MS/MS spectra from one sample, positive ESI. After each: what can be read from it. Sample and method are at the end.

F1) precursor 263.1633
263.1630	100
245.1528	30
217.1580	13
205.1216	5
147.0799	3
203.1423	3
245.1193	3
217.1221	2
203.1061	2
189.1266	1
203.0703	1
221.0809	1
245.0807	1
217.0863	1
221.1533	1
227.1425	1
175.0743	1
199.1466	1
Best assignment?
Likely formula C16H22O3 ([M+H]+, ion C16H23O3+). Eluted at 326 s.
Assigned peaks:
  m/z 147.0799 C10H11O+
  m/z 189.1266 C13H17O+ (loss of C3H6O2)
  m/z 203.1061 C13H15O2+ (loss of C3H8O)
  m/z 203.1423 C14H19O+ (loss of C2H4O2)
  m/z 205.1216 C13H17O2+ (loss of C3H6O)
  m/z 217.1221 C14H17O2+ (loss of C2H6O)
  m/z 217.1580 C15H21O+ (loss of CH2O2)
  m/z 245.1528 C16H21O2+ (loss of H2O)
  m/z 263.1630 C16H23O3+ precursor

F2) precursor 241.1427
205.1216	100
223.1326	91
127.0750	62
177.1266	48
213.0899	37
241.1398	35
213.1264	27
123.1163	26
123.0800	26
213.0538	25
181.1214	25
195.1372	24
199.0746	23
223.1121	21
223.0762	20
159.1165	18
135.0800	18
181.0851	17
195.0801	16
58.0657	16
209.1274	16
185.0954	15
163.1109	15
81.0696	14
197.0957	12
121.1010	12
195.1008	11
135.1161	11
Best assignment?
Likely formula C13H20O4 ([M+H]+, ion C13H21O4+). Eluted at 327 s.
Assigned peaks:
  m/z 81.0696 C6H9+
  m/z 121.1010 C9H13+
  m/z 123.0800 C8H11O+
  m/z 123.1163 C9H15+
  m/z 127.0750 C7H11O2+
  m/z 135.0800 C9H11O+
  m/z 135.1161 C10H15+
  m/z 159.1165 C12H15+ (loss of CH6O4)
  m/z 163.1109 C11H15O+ (loss of C2H6O3)
  m/z 177.1266 C12H17O+ (loss of CH2O2 + H2O)
  m/z 181.0851 C10H13O3+ (loss of C3H8O)
  m/z 181.1214 C11H17O2+ (loss of C2H4O2)
  m/z 195.1008 C11H15O3+ (loss of C2H6O)
  m/z 195.1372 C12H19O2+ (loss of CH2O2)
  m/z 205.1216 C13H17O2+ (loss of 2 H2O)
  m/z 223.1326 C13H19O3+ (loss of H2O)
  m/z 241.1398 C13H21O4+ precursor

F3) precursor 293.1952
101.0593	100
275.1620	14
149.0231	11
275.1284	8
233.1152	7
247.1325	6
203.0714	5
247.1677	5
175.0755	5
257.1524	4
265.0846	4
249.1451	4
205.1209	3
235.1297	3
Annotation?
The ion is C14H29O6+. Eluted at 336 s.
Assigned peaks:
  m/z 101.0593 C5H9O2+

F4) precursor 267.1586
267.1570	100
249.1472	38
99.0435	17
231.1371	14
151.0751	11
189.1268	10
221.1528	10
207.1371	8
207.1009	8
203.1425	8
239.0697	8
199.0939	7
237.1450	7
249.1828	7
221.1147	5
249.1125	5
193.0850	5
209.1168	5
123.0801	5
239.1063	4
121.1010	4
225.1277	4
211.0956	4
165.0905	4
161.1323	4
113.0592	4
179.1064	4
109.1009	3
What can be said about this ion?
The ion is C15H23O4+. Eluted at 337 s.
Assigned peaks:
  m/z 99.0435 C5H7O2+
  m/z 109.1009 C8H13+
  m/z 113.0592 C6H9O2+
  m/z 121.1010 C9H13+
  m/z 123.0801 C8H11O+
  m/z 151.0751 C9H11O2+
  m/z 161.1323 C12H17+
  m/z 165.0905 C10H13O2+
  m/z 179.1064 C11H15O2+ (loss of C4H8O2)
  m/z 189.1268 C13H17O+ (loss of C2H6O3)
  m/z 193.0850 C11H13O3+ (loss of C4H10O)
  m/z 203.1425 C14H19O+ (loss of CH2O2 + H2O)
  m/z 207.1009 C12H15O3+ (loss of C3H8O)
  m/z 207.1371 C13H19O2+ (loss of C2H4O2)
  m/z 209.1168 C12H17O3+ (loss of C3H6O)
  m/z 211.0956 C11H15O4+ (loss of C4H8)
  m/z 221.1528 C14H21O2+ (loss of CH2O2)
  m/z 231.1371 C15H19O2+ (loss of 2 H2O)
  m/z 249.1472 C15H21O3+ (loss of H2O)
  m/z 267.1570 C15H23O4+ precursor

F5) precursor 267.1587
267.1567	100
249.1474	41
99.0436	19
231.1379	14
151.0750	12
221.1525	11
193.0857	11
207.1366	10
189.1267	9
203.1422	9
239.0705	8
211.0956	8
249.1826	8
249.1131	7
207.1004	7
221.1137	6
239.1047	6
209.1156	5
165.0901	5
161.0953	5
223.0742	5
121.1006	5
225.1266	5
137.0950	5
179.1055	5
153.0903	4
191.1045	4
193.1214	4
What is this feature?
The ion is C15H23O4+. Eluted at 339 s.
Assigned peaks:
  m/z 99.0436 C5H7O2+
  m/z 121.1006 C9H13+
  m/z 137.0950 C9H13O+
  m/z 151.0750 C9H11O2+
  m/z 153.0903 C9H13O2+
  m/z 161.0953 C11H13O+
  m/z 165.0901 C10H13O2+
  m/z 179.1055 C11H15O2+ (loss of C4H8O2)
  m/z 189.1267 C13H17O+ (loss of C2H6O3)
  m/z 193.0857 C11H13O3+ (loss of C4H10O)
  m/z 193.1214 C12H17O2+ (loss of C3H6O2)
  m/z 203.1422 C14H19O+ (loss of CH2O2 + H2O)
  m/z 207.1004 C12H15O3+ (loss of C3H8O)
  m/z 207.1366 C13H19O2+ (loss of C2H4O2)
  m/z 209.1156 C12H17O3+ (loss of C3H6O)
  m/z 211.0956 C11H15O4+ (loss of C4H8)
  m/z 221.1525 C14H21O2+ (loss of CH2O2)
  m/z 231.1379 C15H19O2+ (loss of 2 H2O)
  m/z 249.1474 C15H21O3+ (loss of H2O)
  m/z 267.1567 C15H23O4+ precursor

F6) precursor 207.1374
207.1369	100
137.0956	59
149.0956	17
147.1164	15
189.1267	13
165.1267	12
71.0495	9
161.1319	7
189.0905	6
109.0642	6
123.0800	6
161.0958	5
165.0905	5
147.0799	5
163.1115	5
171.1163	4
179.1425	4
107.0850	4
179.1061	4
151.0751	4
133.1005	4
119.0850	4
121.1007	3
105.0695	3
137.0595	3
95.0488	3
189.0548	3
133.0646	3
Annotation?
The ion is C13H19O2+. Eluted at 343 s.
Assigned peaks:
  m/z 71.0495 C4H7O+
  m/z 95.0488 C6H7O+
  m/z 105.0695 C8H9+
  m/z 107.0850 C8H11+
  m/z 109.0642 C7H9O+ (loss of C6H10O)
  m/z 119.0850 C9H11+ (loss of C4H8O2)
  m/z 121.1007 C9H13+ (loss of C4H6O2)
  m/z 123.0800 C8H11O+ (loss of C5H8O)
  m/z 133.0646 C9H9O+ (loss of C4H10O)
  m/z 133.1005 C10H13+ (loss of C3H6O2)
  m/z 137.0595 C8H9O2+ (loss of C5H10)
  m/z 137.0956 C9H13O+ (loss of C4H6O)
  m/z 147.0799 C10H11O+ (loss of C3H8O)
  m/z 147.1164 C11H15+ (loss of C2H4O2)
  m/z 149.0956 C10H13O+ (loss of C3H6O)
  m/z 151.0751 C9H11O2+ (loss of C4H8)
  m/z 161.0958 C11H13O+ (loss of C2H6O)
  m/z 161.1319 C12H17+ (loss of CH2O2)
  m/z 163.1115 C11H15O+ (loss of C2H4O)
  m/z 165.0905 C10H13O2+ (loss of C3H6)
  m/z 165.1267 C11H17O+ (loss of C2H2O)
  m/z 171.1163 C13H15+ (loss of 2 H2O)
  m/z 179.1061 C11H15O2+ (loss of C2H4)
  m/z 179.1425 C12H19O+ (loss of CO)
  m/z 189.1267 C13H17O+ (loss of H2O)
  m/z 207.1369 C13H19O2+ precursor

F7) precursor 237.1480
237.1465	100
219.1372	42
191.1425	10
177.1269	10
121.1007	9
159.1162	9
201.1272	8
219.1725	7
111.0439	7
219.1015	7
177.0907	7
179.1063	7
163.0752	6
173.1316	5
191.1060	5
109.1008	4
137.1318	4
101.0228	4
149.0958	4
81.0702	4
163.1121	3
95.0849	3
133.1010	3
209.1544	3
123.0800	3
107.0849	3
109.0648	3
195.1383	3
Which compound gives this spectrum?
The ion is C14H21O3+. Eluted at 366 s.
Assigned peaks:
  m/z 81.0702 C6H9+
  m/z 95.0849 C7H11+
  m/z 101.0228 C4H5O3+
  m/z 107.0849 C8H11+
  m/z 109.0648 C7H9O+
  m/z 109.1008 C8H13+
  m/z 111.0439 C6H7O2+
  m/z 121.1007 C9H13+
  m/z 123.0800 C8H11O+
  m/z 133.1010 C10H13+
  m/z 137.1318 C10H17+
  m/z 149.0958 C10H13O+ (loss of C4H8O2)
  m/z 159.1162 C12H15+ (loss of C2H6O3)
  m/z 163.0752 C10H11O2+ (loss of C4H10O)
  m/z 163.1121 C11H15O+ (loss of C3H6O2)
  m/z 173.1316 C13H17+ (loss of CH2O2 + H2O)
  m/z 177.0907 C11H13O2+ (loss of C3H8O)
  m/z 177.1269 C12H17O+ (loss of C2H4O2)
  m/z 179.1063 C11H15O2+ (loss of C3H6O)
  m/z 191.1060 C12H15O2+ (loss of C2H6O)
  m/z 191.1425 C13H19O+ (loss of CH2O2)
  m/z 201.1272 C14H17O+ (loss of 2 H2O)
  m/z 219.1372 C14H19O2+ (loss of H2O)
  m/z 237.1465 C14H21O3+ precursor

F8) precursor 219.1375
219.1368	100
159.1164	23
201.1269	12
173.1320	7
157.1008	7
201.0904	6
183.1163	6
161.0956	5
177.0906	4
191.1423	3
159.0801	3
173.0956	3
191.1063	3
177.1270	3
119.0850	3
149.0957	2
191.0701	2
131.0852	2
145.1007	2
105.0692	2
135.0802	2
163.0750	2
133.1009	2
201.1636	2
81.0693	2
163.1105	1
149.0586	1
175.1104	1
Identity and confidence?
The ion is C14H19O2+. Eluted at 367 s.
Assigned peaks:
  m/z 81.0693 C6H9+
  m/z 105.0692 C8H9+
  m/z 119.0850 C9H11+
  m/z 131.0852 C10H11+ (loss of C4H8O2)
  m/z 133.1009 C10H13+ (loss of C4H6O2)
  m/z 135.0802 C9H11O+ (loss of C5H8O)
  m/z 145.1007 C11H13+ (loss of C3H6O2)
  m/z 149.0586 C9H9O2+ (loss of C5H10)
  m/z 149.0957 C10H13O+ (loss of C4H6O)
  m/z 157.1008 C12H13+ (loss of C2H6O2)
  m/z 159.0801 C11H11O+ (loss of C3H8O)
  m/z 159.1164 C12H15+ (loss of C2H4O2)
  m/z 161.0956 C11H13O+ (loss of C3H6O)
  m/z 163.0750 C10H11O2+ (loss of C4H8)
  m/z 163.1105 C11H15O+ (loss of C3H4O)
  m/z 173.0956 C12H13O+ (loss of C2H6O)
  m/z 173.1320 C13H17+ (loss of CH2O2)
  m/z 175.1104 C12H15O+ (loss of C2H4O)
  m/z 177.0906 C11H13O2+ (loss of C3H6)
  m/z 177.1270 C12H17O+ (loss of C2H2O)
  m/z 183.1163 C14H15+ (loss of 2 H2O)
  m/z 191.1063 C12H15O2+ (loss of C2H4)
  m/z 191.1423 C13H19O+ (loss of CO)
  m/z 201.1269 C14H17O+ (loss of H2O)
  m/z 219.1368 C14H19O2+ precursor

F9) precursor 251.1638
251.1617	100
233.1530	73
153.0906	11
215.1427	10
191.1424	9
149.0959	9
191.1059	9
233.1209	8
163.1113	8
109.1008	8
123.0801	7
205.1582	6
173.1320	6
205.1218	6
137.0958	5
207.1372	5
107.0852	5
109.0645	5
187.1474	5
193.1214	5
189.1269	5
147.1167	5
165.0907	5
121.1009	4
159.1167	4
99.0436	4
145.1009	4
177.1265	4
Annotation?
The ion is C15H23O3+. Eluted at 368 s.
Assigned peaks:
  m/z 99.0436 C5H7O2+
  m/z 107.0852 C8H11+
  m/z 109.0645 C7H9O+
  m/z 109.1008 C8H13+
  m/z 121.1009 C9H13+
  m/z 123.0801 C8H11O+
  m/z 137.0958 C9H13O+
  m/z 145.1009 C11H13+
  m/z 147.1167 C11H15+
  m/z 149.0959 C10H13O+
  m/z 153.0906 C9H13O2+ (loss of C6H10O)
  m/z 159.1167 C12H15+ (loss of C3H8O3)
  m/z 163.1113 C11H15O+ (loss of C4H8O2)
  m/z 165.0907 C10H13O2+ (loss of C5H10O)
  m/z 173.1320 C13H17+ (loss of C2H6O3)
  m/z 177.1265 C12H17O+ (loss of C3H6O2)
  m/z 187.1474 C14H19+ (loss of CH2O2 + H2O)
  m/z 189.1269 C13H17O+ (loss of C2H6O2)
  m/z 191.1059 C12H15O2+ (loss of C3H8O)
  m/z 191.1424 C13H19O+ (loss of C2H4O2)
  m/z 193.1214 C12H17O2+ (loss of C3H6O)
  m/z 205.1218 C13H17O2+ (loss of C2H6O)
  m/z 205.1582 C14H21O+ (loss of CH2O2)
  m/z 207.1372 C13H19O2+ (loss of C2H4O)
  m/z 215.1427 C15H19O+ (loss of 2 H2O)
  m/z 233.1530 C15H21O2+ (loss of H2O)
  m/z 251.1617 C15H23O3+ precursor

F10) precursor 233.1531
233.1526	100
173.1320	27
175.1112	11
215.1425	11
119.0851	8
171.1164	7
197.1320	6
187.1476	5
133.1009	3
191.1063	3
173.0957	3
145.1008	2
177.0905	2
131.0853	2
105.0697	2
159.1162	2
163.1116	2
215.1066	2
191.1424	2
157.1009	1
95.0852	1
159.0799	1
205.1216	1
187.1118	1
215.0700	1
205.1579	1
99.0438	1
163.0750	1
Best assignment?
The ion is C15H21O2+. Eluted at 370 s.
Assigned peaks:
  m/z 95.0852 C7H11+
  m/z 105.0697 C8H9+
  m/z 119.0851 C9H11+
  m/z 131.0853 C10H11+
  m/z 133.1009 C10H13+
  m/z 145.1008 C11H13+ (loss of C4H8O2)
  m/z 157.1009 C12H13+ (loss of C3H8O2)
  m/z 159.0799 C11H11O+ (loss of C4H10O)
  m/z 159.1162 C12H15+ (loss of C3H6O2)
  m/z 163.1116 C11H15O+ (loss of C4H6O)
  m/z 171.1164 C13H15+ (loss of C2H6O2)
  m/z 173.0957 C12H13O+ (loss of C3H8O)
  m/z 173.1320 C13H17+ (loss of C2H4O2)
  m/z 175.1112 C12H15O+ (loss of C3H6O)
  m/z 177.0905 C11H13O2+ (loss of C4H8)
  m/z 187.1118 C13H15O+ (loss of C2H6O)
  m/z 187.1476 C14H19+ (loss of CH2O2)
  m/z 191.1063 C12H15O2+ (loss of C3H6)
  m/z 191.1424 C13H19O+ (loss of C2H2O)
  m/z 197.1320 C15H17+ (loss of 2 H2O)
  m/z 205.1216 C13H17O2+ (loss of C2H4)
  m/z 205.1579 C14H21O+ (loss of CO)
  m/z 215.1425 C15H19O+ (loss of H2O)
  m/z 233.1526 C15H21O2+ precursor

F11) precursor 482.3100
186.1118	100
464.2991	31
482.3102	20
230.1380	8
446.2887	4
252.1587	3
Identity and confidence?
The ion is C26H44NO7+. Eluted at 371 s.
Assigned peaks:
  m/z 186.1118 C9H16NO3+
  m/z 230.1380 C11H20NO4+
  m/z 446.2887 C26H40NO5+ (loss of 2 H2O)
  m/z 464.2991 C26H42NO6+ (loss of H2O)
  m/z 482.3102 C26H44NO7+ precursor

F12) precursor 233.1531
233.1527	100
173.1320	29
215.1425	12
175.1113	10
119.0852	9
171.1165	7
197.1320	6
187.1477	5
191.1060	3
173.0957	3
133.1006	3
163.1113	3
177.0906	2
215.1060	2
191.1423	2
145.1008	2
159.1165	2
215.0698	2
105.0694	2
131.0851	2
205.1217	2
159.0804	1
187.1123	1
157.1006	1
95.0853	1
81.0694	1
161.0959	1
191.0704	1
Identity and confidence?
The ion is C15H21O2+. Eluted at 372 s.
Assigned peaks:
  m/z 95.0853 C7H11+
  m/z 105.0694 C8H9+
  m/z 119.0852 C9H11+
  m/z 131.0851 C10H11+
  m/z 133.1006 C10H13+
  m/z 145.1008 C11H13+ (loss of C4H8O2)
  m/z 157.1006 C12H13+ (loss of C3H8O2)
  m/z 159.0804 C11H11O+ (loss of C4H10O)
  m/z 159.1165 C12H15+ (loss of C3H6O2)
  m/z 163.1113 C11H15O+ (loss of C4H6O)
  m/z 171.1165 C13H15+ (loss of C2H6O2)
  m/z 173.0957 C12H13O+ (loss of C3H8O)
  m/z 173.1320 C13H17+ (loss of C2H4O2)
  m/z 175.1113 C12H15O+ (loss of C3H6O)
  m/z 177.0906 C11H13O2+ (loss of C4H8)
  m/z 187.1477 C14H19+ (loss of CH2O2)
  m/z 191.1060 C12H15O2+ (loss of C3H6)
  m/z 191.1423 C13H19O+ (loss of C2H2O)
  m/z 197.1320 C15H17+ (loss of 2 H2O)
  m/z 205.1217 C13H17O2+ (loss of C2H4)
  m/z 215.1425 C15H19O+ (loss of H2O)
  m/z 233.1527 C15H21O2+ precursor

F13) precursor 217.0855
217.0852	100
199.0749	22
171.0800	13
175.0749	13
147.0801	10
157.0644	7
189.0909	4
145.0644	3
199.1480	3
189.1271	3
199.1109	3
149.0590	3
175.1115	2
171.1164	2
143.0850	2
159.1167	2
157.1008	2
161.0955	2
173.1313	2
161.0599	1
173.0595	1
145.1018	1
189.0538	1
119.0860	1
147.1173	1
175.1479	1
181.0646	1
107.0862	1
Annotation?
The ion is C13H13O3+. Eluted at 377 s.
Assigned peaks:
  m/z 119.0860 C9H11+ (loss of C4H2O3)
  m/z 143.0850 C11H11+ (loss of C2H2O3)
  m/z 145.0644 C10H9O+ (loss of C3H4O2)
  m/z 147.0801 C10H11O+ (loss of C3H2O2)
  m/z 149.0590 C9H9O2+ (loss of C4H4O)
  m/z 157.0644 C11H9O+ (loss of C2H4O2)
  m/z 161.0599 C10H9O2+ (loss of C3H4O)
  m/z 161.0955 C11H13O+ (loss of C2O2)
  m/z 171.0800 C12H11O+ (loss of CH2O2)
  m/z 173.0595 C11H9O2+ (loss of C2H4O)
  m/z 175.0749 C11H11O2+ (loss of C2H2O)
  m/z 189.0538 C11H9O3+ (loss of C2H4)
  m/z 189.0909 C12H13O2+ (loss of CO)
  m/z 199.0749 C13H11O2+ (loss of H2O)
  m/z 217.0852 C13H13O3+ precursor

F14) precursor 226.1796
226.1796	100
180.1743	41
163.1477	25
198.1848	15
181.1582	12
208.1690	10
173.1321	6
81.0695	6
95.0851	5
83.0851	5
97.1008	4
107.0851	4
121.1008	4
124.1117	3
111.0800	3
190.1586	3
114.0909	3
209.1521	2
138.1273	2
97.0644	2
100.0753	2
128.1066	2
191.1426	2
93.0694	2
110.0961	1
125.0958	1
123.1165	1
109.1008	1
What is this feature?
The ion is C13H24NO2+. Eluted at 384 s.
Assigned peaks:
  m/z 81.0695 C6H9+
  m/z 83.0851 C6H11+
  m/z 95.0851 C7H11+
  m/z 97.0644 C6H9O+
  m/z 97.1008 C7H13+
  m/z 100.0753 C5H10NO+
  m/z 107.0851 C8H11+
  m/z 111.0800 C7H11O+
  m/z 114.0909 C6H12NO+
  m/z 121.1008 C9H13+
  m/z 124.1117 C8H14N+
  m/z 128.1066 C7H14NO+ (loss of C6H10O)
  m/z 138.1273 C9H16N+ (loss of C4H8O2)
  m/z 163.1477 C12H19+ (loss of CH5NO2)
  m/z 173.1321 C13H17+ (loss of 2 H2O + NH3)
  m/z 180.1743 C12H22N+ (loss of CH2O2)
  m/z 181.1582 C12H21O+ (loss of CH3NO)
  m/z 190.1586 C13H20N+ (loss of 2 H2O)
  m/z 191.1426 C13H19O+ (loss of H2O + NH3)
  m/z 198.1848 C12H24NO+ (loss of CO)
  m/z 208.1690 C13H22NO+ (loss of H2O)
  m/z 209.1521 C13H21O2+ (loss of NH3)
  m/z 226.1796 C13H24NO2+ precursor

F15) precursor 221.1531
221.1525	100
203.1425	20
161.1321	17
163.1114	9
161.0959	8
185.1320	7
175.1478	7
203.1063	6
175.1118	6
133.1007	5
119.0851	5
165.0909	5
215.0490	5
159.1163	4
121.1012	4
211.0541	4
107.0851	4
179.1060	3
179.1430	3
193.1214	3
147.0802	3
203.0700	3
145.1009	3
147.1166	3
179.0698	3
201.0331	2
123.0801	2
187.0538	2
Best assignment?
The ion is C14H21O2+. Eluted at 397 s.
Assigned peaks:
  m/z 107.0851 C8H11+
  m/z 119.0851 C9H11+
  m/z 121.1012 C9H13+
  m/z 123.0801 C8H11O+ (loss of C6H10O)
  m/z 133.1007 C10H13+ (loss of C4H8O2)
  m/z 145.1009 C11H13+ (loss of C3H8O2)
  m/z 147.0802 C10H11O+ (loss of C4H10O)
  m/z 147.1166 C11H15+ (loss of C3H6O2)
  m/z 159.1163 C12H15+ (loss of C2H6O2)
  m/z 161.0959 C11H13O+ (loss of C3H8O)
  m/z 161.1321 C12H17+ (loss of C2H4O2)
  m/z 163.1114 C11H15O+ (loss of C3H6O)
  m/z 165.0909 C10H13O2+ (loss of C4H8)
  m/z 175.1118 C12H15O+ (loss of C2H6O)
  m/z 175.1478 C13H19+ (loss of CH2O2)
  m/z 179.1060 C11H15O2+ (loss of C3H6)
  m/z 179.1430 C12H19O+ (loss of C2H2O)
  m/z 185.1320 C14H17+ (loss of 2 H2O)
  m/z 193.1214 C12H17O2+ (loss of C2H4)
  m/z 203.1425 C14H19O+ (loss of H2O)
  m/z 221.1525 C14H21O2+ precursor

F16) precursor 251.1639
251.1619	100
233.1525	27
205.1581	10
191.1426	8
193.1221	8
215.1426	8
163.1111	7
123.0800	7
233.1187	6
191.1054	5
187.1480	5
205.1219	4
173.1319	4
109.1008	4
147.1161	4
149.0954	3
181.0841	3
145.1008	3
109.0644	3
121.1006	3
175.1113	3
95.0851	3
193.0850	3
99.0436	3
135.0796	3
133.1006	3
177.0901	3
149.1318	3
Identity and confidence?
Likely formula C15H22O3 ([M+H]+, ion C15H23O3+). Eluted at 403 s.
Assigned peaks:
  m/z 95.0851 C7H11+
  m/z 99.0436 C5H7O2+
  m/z 109.0644 C7H9O+
  m/z 109.1008 C8H13+
  m/z 121.1006 C9H13+
  m/z 123.0800 C8H11O+
  m/z 133.1006 C10H13+
  m/z 135.0796 C9H11O+
  m/z 145.1008 C11H13+
  m/z 147.1161 C11H15+
  m/z 149.0954 C10H13O+
  m/z 149.1318 C11H17+
  m/z 163.1111 C11H15O+ (loss of C4H8O2)
  m/z 173.1319 C13H17+ (loss of C2H6O3)
  m/z 175.1113 C12H15O+ (loss of C3H8O2)
  m/z 177.0901 C11H13O2+ (loss of C4H10O)
  m/z 187.1480 C14H19+ (loss of CH2O2 + H2O)
  m/z 191.1054 C12H15O2+ (loss of C3H8O)
  m/z 191.1426 C13H19O+ (loss of C2H4O2)
  m/z 193.0850 C11H13O3+ (loss of C4H10)
  m/z 193.1221 C12H17O2+ (loss of C3H6O)
  m/z 205.1219 C13H17O2+ (loss of C2H6O)
  m/z 205.1581 C14H21O+ (loss of CH2O2)
  m/z 215.1426 C15H19O+ (loss of 2 H2O)
  m/z 233.1525 C15H21O2+ (loss of H2O)
  m/z 251.1619 C15H23O3+ precursor

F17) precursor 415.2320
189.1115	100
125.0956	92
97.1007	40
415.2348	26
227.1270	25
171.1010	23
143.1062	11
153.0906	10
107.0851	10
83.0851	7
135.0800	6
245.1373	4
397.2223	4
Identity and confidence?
The ion is C21H35O8+. Eluted at 416 s.
Assigned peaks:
  m/z 83.0851 C6H11+
  m/z 97.1007 C7H13+
  m/z 107.0851 C8H11+
  m/z 125.0956 C8H13O+
  m/z 135.0800 C9H11O+
  m/z 143.1062 C8H15O2+
  m/z 153.0906 C9H13O2+
  m/z 171.1010 C9H15O3+
  m/z 189.1115 C9H17O4+
  m/z 227.1270 C12H19O4+
  m/z 245.1373 C12H21O5+
  m/z 415.2348 C21H35O8+ precursor

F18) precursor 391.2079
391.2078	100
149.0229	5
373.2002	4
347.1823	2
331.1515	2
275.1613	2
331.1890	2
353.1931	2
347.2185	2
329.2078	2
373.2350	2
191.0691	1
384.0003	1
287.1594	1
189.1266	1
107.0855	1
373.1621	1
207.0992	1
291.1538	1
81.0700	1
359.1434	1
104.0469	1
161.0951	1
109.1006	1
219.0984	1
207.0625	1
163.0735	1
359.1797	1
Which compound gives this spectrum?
Likely formula C20H32O6 ([M+Na]+, ion C20H32NaO6+). Eluted at 416 s.
Assigned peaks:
  m/z 81.0700 C6H9+
  m/z 107.0855 C8H11+
  m/z 109.1006 C8H13+
  m/z 149.0229 C8H5O3+
  m/z 161.0951 C11H13O+
  m/z 189.1266 C13H17O+
  m/z 191.0691 C11H11O3+
  m/z 207.0625 C9H12NaO4+
  m/z 207.0992 C10H16NaO3+
  m/z 219.0984 C11H16NaO3+
  m/z 275.1613 C15H24NaO3+
  m/z 329.2078 C19H30NaO3+ (loss of CH2O3)
  m/z 331.1890 C20H27O4+ (loss of H5NaO2)
  m/z 347.1823 C18H28NaO5+ (loss of C2H4O)
  m/z 347.2185 C19H32NaO4+ (loss of CO2)
  m/z 353.1931 C17H30NaO6+ (loss of C3H2)
  m/z 391.2078 C20H32NaO6+ precursor
Structure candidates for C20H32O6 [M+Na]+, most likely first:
  Platenolide A, CCC1CC(C)C(=O)C=CC=CCC(C)OC(=O)CC(O)C(OC)C1O, p=45%
  other, p=55%

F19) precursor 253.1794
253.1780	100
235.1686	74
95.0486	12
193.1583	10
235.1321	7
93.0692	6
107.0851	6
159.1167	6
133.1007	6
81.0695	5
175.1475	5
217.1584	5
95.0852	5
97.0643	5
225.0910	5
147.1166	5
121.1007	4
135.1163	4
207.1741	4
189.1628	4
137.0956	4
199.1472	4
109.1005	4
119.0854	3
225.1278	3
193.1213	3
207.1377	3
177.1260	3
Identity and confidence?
Likely formula C15H24O3 ([M+H]+, ion C15H25O3+). Eluted at 434 s.
Assigned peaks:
  m/z 81.0695 C6H9+
  m/z 93.0692 C7H9+
  m/z 95.0486 C6H7O+
  m/z 95.0852 C7H11+
  m/z 97.0643 C6H9O+
  m/z 107.0851 C8H11+
  m/z 109.1005 C8H13+
  m/z 119.0854 C9H11+
  m/z 121.1007 C9H13+
  m/z 133.1007 C10H13+
  m/z 135.1163 C10H15+
  m/z 137.0956 C9H13O+
  m/z 147.1166 C11H15+
  m/z 159.1167 C12H15+ (loss of C3H10O3)
  m/z 175.1475 C13H19+ (loss of C2H6O3)
  m/z 177.1260 C12H17O+ (loss of C3H8O2)
  m/z 189.1628 C14H21+ (loss of CH2O2 + H2O)
  m/z 193.1213 C12H17O2+ (loss of C3H8O)
  m/z 193.1583 C13H21O+ (loss of C2H4O2)
  m/z 199.1472 C15H19+ (loss of 3 H2O)
  m/z 207.1377 C13H19O2+ (loss of C2H6O)
  m/z 207.1741 C14H23O+ (loss of CH2O2)
  m/z 217.1584 C15H21O+ (loss of 2 H2O)
  m/z 235.1686 C15H23O2+ (loss of H2O)
  m/z 253.1780 C15H25O3+ precursor
Structure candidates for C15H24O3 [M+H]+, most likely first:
  9-(3,5-dimethylfuran-2-yl)-nonanoic acid, Cc1cc(C)c(CCCCCCCCC(=O)O)o1, p=8%
  3-Methyl-5-propyl-2-furanheptanoic acid, CCCc1cc(C)c(CCCCCCC(=O)O)o1, p=4%
  other, p=88%

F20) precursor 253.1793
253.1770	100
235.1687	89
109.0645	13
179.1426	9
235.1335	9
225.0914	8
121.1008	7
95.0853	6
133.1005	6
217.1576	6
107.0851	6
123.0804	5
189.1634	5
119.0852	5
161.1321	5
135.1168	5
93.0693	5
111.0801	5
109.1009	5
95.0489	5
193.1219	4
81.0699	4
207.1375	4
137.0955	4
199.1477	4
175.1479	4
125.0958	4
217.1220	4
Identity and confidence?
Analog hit: Valerenic acid | CC(=CC1CCC(C)C2CCC(C)=C12)C(=O)O | [M+H]+ | delta +18.0106 | +H2O. Ion formula C15H25O3+. The scaffold is a hypothesis. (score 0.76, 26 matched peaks). Eluted at 439 s.
Assigned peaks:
  m/z 81.0699 C6H9+
  m/z 93.0693 C7H9+
  m/z 95.0489 C6H7O+
  m/z 95.0853 C7H11+
  m/z 107.0851 C8H11+
  m/z 109.0645 C7H9O+
  m/z 109.1009 C8H13+
  m/z 111.0801 C7H11O+
  m/z 119.0852 C9H11+
  m/z 121.1008 C9H13+
  m/z 123.0804 C8H11O+
  m/z 125.0958 C8H13O+
  m/z 133.1005 C10H13+
  m/z 135.1168 C10H15+
  m/z 137.0955 C9H13O+
  m/z 161.1321 C12H17+ (loss of C3H8O3)
  m/z 179.1426 C12H19O+ (loss of C3H6O2)
  m/z 189.1634 C14H21+ (loss of CH2O2 + H2O)
  m/z 193.1219 C12H17O2+ (loss of C3H8O)
  m/z 199.1477 C15H19+ (loss of 3 H2O)
  m/z 207.1375 C13H19O2+ (loss of C2H6O)
  m/z 217.1576 C15H21O+ (loss of 2 H2O)
  m/z 235.1687 C15H23O2+ (loss of H2O)
  m/z 253.1770 C15H25O3+ precursor

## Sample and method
Source given for the study: environmental samples
MS platform: LTQ Orbitrap Elite
Run details: material: sea spray aerosol on filter
Title: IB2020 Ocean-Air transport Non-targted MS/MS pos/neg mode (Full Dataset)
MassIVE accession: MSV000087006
